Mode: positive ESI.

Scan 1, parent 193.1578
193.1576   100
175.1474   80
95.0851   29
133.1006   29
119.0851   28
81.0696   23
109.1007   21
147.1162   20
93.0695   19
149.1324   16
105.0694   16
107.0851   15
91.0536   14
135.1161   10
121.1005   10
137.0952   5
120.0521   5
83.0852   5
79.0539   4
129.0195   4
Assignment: Ion formula C13H21O+; adduct and structure open. May be an in-source fragment. (p = 1.00). It comes off at 8.1 min.
Assigned peaks: 79.0539 = C6H7+; 81.0696 = C6H9+; 83.0852 = C6H11+; 91.0536 = C7H7+; 93.0695 = C7H9+; 95.0851 = C7H11+ (C6H10O lost); 105.0694 = C8H9+ (C5H12O lost); 107.0851 = C8H11+ (C5H10O lost); 109.1007 = C8H13+ (C5H8O lost); 119.0851 = C9H11+ (C4H10O lost); 121.1005 = C9H13+ (C4H8O lost); 133.1006 = C10H13+ (C3H8O lost); 135.1161 = C10H15+ (C3H6O lost); 137.0952 = C9H13O+ (C4H8 lost); 147.1162 = C11H15+ (C2H6O lost); 149.1324 = C11H17+ (C2H4O lost); 175.1474 = C13H19+ (H2O lost); 193.1576 = C13H21O+ (precursor)

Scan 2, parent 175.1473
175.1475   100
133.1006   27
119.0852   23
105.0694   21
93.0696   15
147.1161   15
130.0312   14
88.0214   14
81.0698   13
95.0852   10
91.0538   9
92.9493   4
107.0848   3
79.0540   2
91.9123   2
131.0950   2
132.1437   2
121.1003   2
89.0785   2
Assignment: Ion formula C13H19+; adduct and structure open. May be an in-source fragment. (p = 1.00) May be an in-source fragment of scan 1. It comes off at 8.2 min.
Assigned peaks: 79.0540 = C6H7+ (C7H12 lost); 81.0698 = C6H9+ (C7H10 lost); 91.0538 = C7H7+ (C6H12 lost); 93.0696 = C7H9+ (C6H10 lost); 95.0852 = C7H11+ (C6H8 lost); 105.0694 = C8H9+ (C5H10 lost); 107.0848 = C8H11+ (C5H8 lost); 119.0852 = C9H11+ (C4H8 lost); 121.1003 = C9H13+ (C4H6 lost); 133.1006 = C10H13+ (C3H6 lost); 147.1161 = C11H15+ (C2H4 lost); 175.1475 = C13H19+ (precursor)

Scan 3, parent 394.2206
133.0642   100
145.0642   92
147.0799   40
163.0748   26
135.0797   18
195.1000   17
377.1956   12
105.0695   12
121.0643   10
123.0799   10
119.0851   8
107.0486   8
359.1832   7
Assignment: C21H32NO6+; most likely C21H28O6 as [M+NH4]+. No structure assigned. (p = 0.98). It comes off at 8.2 min.
Assigned peaks: 105.0695 = C8H9+; 107.0486 = C7H7O+; 119.0851 = C9H11+; 121.0643 = C8H9O+; 123.0799 = C8H11O+; 133.0642 = C9H9O+; 135.0797 = C9H11O+; 145.0642 = C10H9O+; 147.0799 = C10H11O+; 163.0748 = C10H11O2+; 195.1000 = C11H15O3+; 359.1832 = C21H27O5+ (H2O + NH3 lost)

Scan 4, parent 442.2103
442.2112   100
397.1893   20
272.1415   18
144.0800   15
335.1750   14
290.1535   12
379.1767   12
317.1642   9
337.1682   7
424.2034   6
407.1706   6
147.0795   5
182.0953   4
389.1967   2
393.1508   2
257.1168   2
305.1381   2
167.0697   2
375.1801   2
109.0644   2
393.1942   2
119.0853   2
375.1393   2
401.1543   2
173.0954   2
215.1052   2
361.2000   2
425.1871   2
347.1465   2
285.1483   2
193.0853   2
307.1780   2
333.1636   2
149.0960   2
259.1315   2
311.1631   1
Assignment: Best ion formula, uncertain: C27H28N3O3+. (p = 0.56). It comes off at 8.2 min.
Assigned peaks: 109.0644 = C7H9O+; 119.0853 = C9H11+; 144.0800 = C10H10N+; 147.0795 = C10H11O+; 149.0960 = C10H13O+; 167.0697 = C9H11O3+; 173.0954 = C12H13O+; 182.0953 = C13H12N+; 193.0853 = C11H13O3+; 215.1052 = C14H15O2+; 257.1168 = C16H17O3+; 259.1315 = C16H19O3+; 272.1415 = C20H18N+; 285.1483 = C18H21O3+; 290.1535 = C20H20NO+; 311.1631 = C20H23O3+; 317.1642 = C21H21N2O+; 335.1750 = C21H23N2O2+; 337.1682 = C24H21N2+; 375.1801 = C24H25NO3+•; 389.1967 = C25H27NO3+•; 397.1893 = C26H25N2O2+ (CH3NO lost); 442.2112 = C27H28N3O3+ (precursor)

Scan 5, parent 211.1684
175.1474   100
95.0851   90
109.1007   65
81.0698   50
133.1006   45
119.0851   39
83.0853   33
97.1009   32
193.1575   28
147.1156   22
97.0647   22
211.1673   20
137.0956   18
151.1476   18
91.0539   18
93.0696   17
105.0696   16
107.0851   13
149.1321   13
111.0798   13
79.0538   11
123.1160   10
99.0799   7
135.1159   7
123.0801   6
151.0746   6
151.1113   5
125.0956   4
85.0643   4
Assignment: Ion formula C13H23O2+; adduct and structure open. (p = 1.00). It comes off at 8.2 min.
Assigned peaks: 79.0538 = C6H7+; 81.0698 = C6H9+; 83.0853 = C6H11+; 85.0643 = C5H9O+; 91.0539 = C7H7+; 93.0696 = C7H9+; 95.0851 = C7H11+; 97.0647 = C6H9O+; 97.1009 = C7H13+; 99.0799 = C6H11O+; 105.0696 = C8H9+; 107.0851 = C8H11+; 109.1007 = C8H13+; 111.0798 = C7H11O+; 123.0801 = C8H11O+ (C5H12O lost); 123.1160 = C9H15+ (C4H8O2 lost); 125.0956 = C8H13O+ (C5H10O lost); 133.1006 = C10H13+ (C3H10O2 lost); 135.1159 = C10H15+ (C3H8O2 lost); 137.0956 = C9H13O+ (C4H10O lost); 147.1156 = C11H15+ (C2H8O2 lost); 149.1321 = C11H17+ (C2H6O2 lost); 151.1113 = C10H15O+ (C3H8O lost); 151.1476 = C11H19+ (C2H4O2 lost); 175.1474 = C13H19+ (2 H2O lost); 193.1575 = C13H21O+ (H2O lost); 211.1673 = C13H23O2+ (precursor)

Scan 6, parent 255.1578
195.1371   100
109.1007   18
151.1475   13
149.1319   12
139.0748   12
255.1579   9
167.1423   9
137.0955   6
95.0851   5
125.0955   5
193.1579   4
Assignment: Ion formula C14H23O4+; adduct and structure open. (p = 0.99). It comes off at 8.4 min.
Assigned peaks: 95.0851 = C7H11+; 109.1007 = C8H13+; 125.0955 = C8H13O+; 137.0955 = C9H13O+; 139.0748 = C8H11O2+; 149.1319 = C11H17+; 151.1475 = C11H19+; 167.1423 = C11H19O+ (C3H4O3 lost); 193.1579 = C13H21O+ (CH2O3 lost); 195.1371 = C12H19O2+ (C2H4O2 lost); 255.1579 = C14H23O4+ (precursor)

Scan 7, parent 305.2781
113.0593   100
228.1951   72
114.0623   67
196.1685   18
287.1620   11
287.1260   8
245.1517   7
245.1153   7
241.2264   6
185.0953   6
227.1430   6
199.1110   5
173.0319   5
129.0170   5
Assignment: No annotation. It comes off at 8.6 min.

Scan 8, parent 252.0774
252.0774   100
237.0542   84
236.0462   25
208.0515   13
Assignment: C13H15ClNO2+; most likely C13H14ClNO2 as [M+H]+. No structure assigned. (p = 0.92). It comes off at 8.6 min.
Assigned peaks: 208.0515 = C11H11ClNO+ (C2H4O lost); 236.0462 = C12H11ClNO2+ (CH4 lost); 237.0542 = C12H12ClNO2+•; 252.0774 = C13H15ClNO2+ (precursor)

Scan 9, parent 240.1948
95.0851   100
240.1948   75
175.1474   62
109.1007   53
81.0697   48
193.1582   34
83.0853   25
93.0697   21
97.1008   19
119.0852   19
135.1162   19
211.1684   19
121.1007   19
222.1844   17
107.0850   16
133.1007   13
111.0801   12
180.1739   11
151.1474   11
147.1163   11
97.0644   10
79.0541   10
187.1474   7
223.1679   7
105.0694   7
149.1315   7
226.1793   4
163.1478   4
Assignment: Ion formula C14H26NO2+; adduct and structure open. (p = 1.00). It comes off at 8.9 min.
Assigned peaks: 79.0541 = C6H7+; 81.0697 = C6H9+; 83.0853 = C6H11+; 93.0697 = C7H9+; 95.0851 = C7H11+; 97.0644 = C6H9O+; 97.1008 = C7H13+; 105.0694 = C8H9+; 107.0850 = C8H11+; 109.1007 = C8H13+; 111.0801 = C7H11O+; 119.0852 = C9H11+; 121.1007 = C9H13+; 135.1162 = C10H15+; 147.1163 = C11H15+ (C3H11NO2 lost); 149.1315 = C11H17+ (C3H9NO2 lost); 151.1474 = C11H19+ (C3H7NO2 lost); 163.1478 = C12H19+ (C2H7NO2 lost); 175.1474 = C13H19+ (CH7NO2 lost); 180.1739 = C12H22N+ (C2H4O2 lost); 187.1474 = C14H19+ (2 H2O + NH3 lost); 193.1582 = C13H21O+ (CH5NO lost); 211.1684 = C13H23O2+ (CH3N lost); 222.1844 = C14H24NO+ (H2O lost); 223.1679 = C14H23O2+ (NH3 lost); 226.1793 = C13H24NO2+ (CH2 lost); 240.1948 = C14H26NO2+ (precursor)

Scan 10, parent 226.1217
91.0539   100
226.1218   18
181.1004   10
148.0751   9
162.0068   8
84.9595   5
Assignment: Ion formula C15H16NO+; adduct and structure open. (p = 1.00). It comes off at 9.0 min.
Assigned peaks: 91.0539 = C7H7+; 148.0751 = C9H10NO+ (C6H6 lost); 181.1004 = C14H13+ (CH3NO lost); 226.1218 = C15H16NO+ (precursor)

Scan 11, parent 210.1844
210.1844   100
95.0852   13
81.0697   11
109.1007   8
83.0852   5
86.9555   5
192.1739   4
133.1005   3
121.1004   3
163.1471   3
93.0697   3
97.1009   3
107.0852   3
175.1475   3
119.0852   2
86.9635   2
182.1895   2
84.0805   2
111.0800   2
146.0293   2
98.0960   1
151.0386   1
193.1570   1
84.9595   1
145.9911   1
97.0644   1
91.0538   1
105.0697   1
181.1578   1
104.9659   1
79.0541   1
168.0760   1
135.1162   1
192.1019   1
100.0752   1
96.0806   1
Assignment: Ion formula C13H24NO+; adduct and structure open. (p = 1.00). It comes off at 9.0 min.
Assigned peaks: 79.0541 = C6H7+; 81.0697 = C6H9+; 83.0852 = C6H11+; 84.0805 = C5H10N+; 91.0538 = C7H7+; 93.0697 = C7H9+; 95.0852 = C7H11+; 96.0806 = C6H10N+; 97.0644 = C6H9O+; 97.1009 = C7H13+; 98.0960 = C6H12N+; 100.0752 = C5H10NO+; 105.0697 = C8H9+; 107.0852 = C8H11+; 109.1007 = C8H13+; 111.0800 = C7H11O+ (C6H13N lost); 121.1004 = C9H13+ (C4H11NO lost); 133.1005 = C10H13+ (C3H11NO lost); 135.1162 = C10H15+ (C3H9NO lost); 163.1471 = C12H19+ (CH5NO lost); 175.1475 = C13H19+ (H2O + NH3 lost); 181.1578 = C12H21O+ (CH3N lost); 182.1895 = C12H24N+ (CO lost); 192.1739 = C13H22N+ (H2O lost); 193.1570 = C13H21O+ (NH3 lost); 210.1844 = C13H24NO+ (precursor)

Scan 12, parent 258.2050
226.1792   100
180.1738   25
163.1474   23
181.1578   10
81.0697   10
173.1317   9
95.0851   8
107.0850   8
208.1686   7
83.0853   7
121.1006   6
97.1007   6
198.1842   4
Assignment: Ion formula C14H28NO3+; adduct and structure open. (p = 1.00). It comes off at 9.1 min.
Assigned peaks: 81.0697 = C6H9+; 83.0853 = C6H11+; 95.0851 = C7H11+; 97.1007 = C7H13+; 107.0850 = C8H11+; 121.1006 = C9H13+; 163.1474 = C12H19+ (C2H9NO3 lost); 173.1317 = C13H17+ (CH11NO3 lost); 180.1738 = C12H22N+ (C2H6O3 lost); 181.1578 = C12H21O+ (C2H7NO2 lost); 198.1842 = C12H24NO+ (C2H4O2 lost); 208.1686 = C13H22NO+ (CH6O2 lost); 226.1792 = C13H24NO2+ (CH4O lost)

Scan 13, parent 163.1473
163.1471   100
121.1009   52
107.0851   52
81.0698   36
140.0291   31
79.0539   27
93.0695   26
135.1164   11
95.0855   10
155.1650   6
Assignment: Ion formula C12H19+; adduct and structure open. May be an in-source fragment. (p = 1.00). It comes off at 9.1 min.
Assigned peaks: 79.0539 = C6H7+ (C6H12 lost); 81.0698 = C6H9+ (C6H10 lost); 93.0695 = C7H9+ (C5H10 lost); 95.0855 = C7H11+ (C5H8 lost); 107.0851 = C8H11+ (C4H8 lost); 121.1009 = C9H13+ (C3H6 lost); 135.1164 = C10H15+ (C2H4 lost); 163.1471 = C12H19+ (precursor)

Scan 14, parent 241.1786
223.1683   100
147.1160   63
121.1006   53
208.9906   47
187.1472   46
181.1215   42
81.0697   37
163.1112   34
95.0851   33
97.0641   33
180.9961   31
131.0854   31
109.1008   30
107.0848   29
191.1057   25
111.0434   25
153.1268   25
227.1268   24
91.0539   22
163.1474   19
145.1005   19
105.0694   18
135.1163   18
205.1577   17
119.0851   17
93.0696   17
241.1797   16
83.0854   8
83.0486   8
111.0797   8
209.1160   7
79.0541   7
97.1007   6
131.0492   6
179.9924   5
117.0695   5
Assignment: Ion formula C14H25O3+; adduct and structure open. (p = 0.96). It comes off at 9.1 min.
Assigned peaks: 79.0541 = C6H7+; 81.0697 = C6H9+; 83.0486 = C5H7O+; 83.0854 = C6H11+; 91.0539 = C7H7+; 93.0696 = C7H9+; 95.0851 = C7H11+; 97.0641 = C6H9O+; 97.1007 = C7H13+; 105.0694 = C8H9+; 107.0848 = C8H11+; 109.1008 = C8H13+; 111.0434 = C6H7O2+; 111.0797 = C7H11O+; 117.0695 = C9H9+; 119.0851 = C9H11+; 121.1006 = C9H13+; 131.0854 = C10H11+; 135.1163 = C10H15+; 145.1005 = C11H13+ (C3H12O3 lost); 147.1160 = C11H15+ (C3H10O3 lost); 153.1268 = C10H17O+ (C4H8O2 lost); 163.1112 = C11H15O+ (C3H10O2 lost); 163.1474 = C12H19+ (C2H6O3 lost); 181.1215 = C11H17O2+ (C3H8O lost); 187.1472 = C14H19+ (3 H2O lost); 205.1577 = C14H21O+ (2 H2O lost); 223.1683 = C14H23O2+ (H2O lost); 241.1797 = C14H25O3+ (precursor)

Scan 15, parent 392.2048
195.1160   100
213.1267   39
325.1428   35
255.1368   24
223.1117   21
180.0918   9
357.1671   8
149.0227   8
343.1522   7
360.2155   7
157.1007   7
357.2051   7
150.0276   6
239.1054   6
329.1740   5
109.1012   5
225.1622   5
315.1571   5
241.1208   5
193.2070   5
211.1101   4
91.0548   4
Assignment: C21H30NO6+; most likely C21H26O6 as [M+NH4]+. No structure assigned. (p = 0.95). It comes off at 9.2 min.
Structure candidates for C21H26O6 [M+NH4]+, most likely first: 0.30 COC(=O)C1c2cc(OC(C)=O)ccc2C2(C)CCCC(C)(C(=O)OC)C12; 0.07 C=C1CC23CC1(O)CCC2=C1C=CC(O)C(C)(C(=O)OC)C1C3C(=O)OC; 0.63 other
Assigned peaks: 91.0548 = C7H7+; 109.1012 = C8H13+; 149.0227 = C8H5O3+; 157.1007 = C12H13+; 195.1160 = C15H15+; 211.1101 = C15H15O+; 213.1267 = C15H17O+; 225.1622 = C17H21+; 241.1208 = C16H17O2+; 255.1368 = C17H19O2+; 315.1571 = C19H23O4+ (C2H7NO2 lost); 325.1428 = C20H21O4+ (CH9NO2 lost); 329.1740 = C20H25O4+ (CH5NO2 lost); 343.1522 = C20H23O5+ (CH7NO lost); 357.1671 = C21H25O5+ (H2O + NH3 lost)

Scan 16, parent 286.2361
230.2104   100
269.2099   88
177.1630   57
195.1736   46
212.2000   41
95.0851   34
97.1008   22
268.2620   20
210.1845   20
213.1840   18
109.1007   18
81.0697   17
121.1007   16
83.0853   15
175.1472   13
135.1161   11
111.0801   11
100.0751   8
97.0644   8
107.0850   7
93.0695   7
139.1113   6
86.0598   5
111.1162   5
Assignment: Ion formula C16H32NO3+; adduct and structure open. (p = 0.97). It comes off at 9.2 min.
Assigned peaks: 81.0697 = C6H9+; 83.0853 = C6H11+; 86.0598 = C4H8NO+; 93.0695 = C7H9+; 95.0851 = C7H11+; 97.0644 = C6H9O+; 97.1008 = C7H13+; 100.0751 = C5H10NO+; 107.0850 = C8H11+; 109.1007 = C8H13+; 111.0801 = C7H11O+; 111.1162 = C8H15+; 121.1007 = C9H13+; 135.1161 = C10H15+; 139.1113 = C9H15O+; 175.1472 = C13H19+; 177.1630 = C13H21+; 195.1736 = C13H23O+ (C3H9NO2 lost); 210.1845 = C13H24NO+ (C3H8O2 lost); 212.2000 = C13H26NO+ (C3H6O2 lost); 213.1840 = C13H25O2+ (C3H7NO lost); 230.2104 = C13H28NO2+ (C3H4O lost); 269.2099 = C16H29O3+ (NH3 lost)

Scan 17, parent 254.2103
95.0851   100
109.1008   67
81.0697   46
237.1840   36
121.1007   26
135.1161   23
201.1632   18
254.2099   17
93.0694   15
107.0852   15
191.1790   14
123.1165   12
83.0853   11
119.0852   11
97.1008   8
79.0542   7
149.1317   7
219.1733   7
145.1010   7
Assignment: Ion formula C15H28NO2+; adduct and structure open. (p = 0.97). It comes off at 9.3 min.
Assigned peaks: 79.0542 = C6H7+; 81.0697 = C6H9+; 83.0853 = C6H11+; 93.0694 = C7H9+; 95.0851 = C7H11+; 97.1008 = C7H13+; 107.0852 = C8H11+; 109.1008 = C8H13+; 119.0852 = C9H11+; 121.1007 = C9H13+; 123.1165 = C9H15+; 135.1161 = C10H15+; 149.1317 = C11H17+; 191.1790 = C14H23+ (CH5NO2 lost); 201.1632 = C15H21+ (2 H2O + NH3 lost); 219.1733 = C15H23O+ (H2O + NH3 lost); 237.1840 = C15H25O2+ (NH3 lost); 254.2099 = C15H28NO2+ (precursor)

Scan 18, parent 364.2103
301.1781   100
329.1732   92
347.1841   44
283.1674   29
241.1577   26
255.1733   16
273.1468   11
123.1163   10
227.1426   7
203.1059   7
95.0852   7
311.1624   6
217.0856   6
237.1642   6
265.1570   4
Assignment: C20H30NO5+; most likely C20H26O5 as [M+NH4]+. No structure assigned. (p = 0.94). It comes off at 9.3 min.
Assigned peaks: 95.0852 = C7H11+; 123.1163 = C9H15+; 203.1059 = C13H15O2+; 217.0856 = C13H13O3+; 227.1426 = C16H19O+; 241.1577 = C17H21O+; 255.1733 = C18H23O+; 265.1570 = C19H21O+ (CH9NO4 lost); 273.1468 = C17H21O3+ (C3H9NO2 lost); 283.1674 = C19H23O2+ (CH7NO3 lost); 301.1781 = C19H25O3+ (CH5NO2 lost); 311.1624 = C20H23O3+ (2 H2O + NH3 lost); 329.1732 = C20H25O4+ (H2O + NH3 lost); 347.1841 = C20H27O5+ (NH3 lost)

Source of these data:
Source given for the study: environmental samples
Mass spectrometer: Q Exactive
Preparation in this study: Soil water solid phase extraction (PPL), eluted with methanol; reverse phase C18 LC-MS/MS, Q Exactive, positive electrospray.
Setting: Amazon rain-forest soil
Method: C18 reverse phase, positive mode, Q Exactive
Material: soil dissolved organic matter
Extract: solid phase extraction (PPL), methanol
Title: Soil DOM
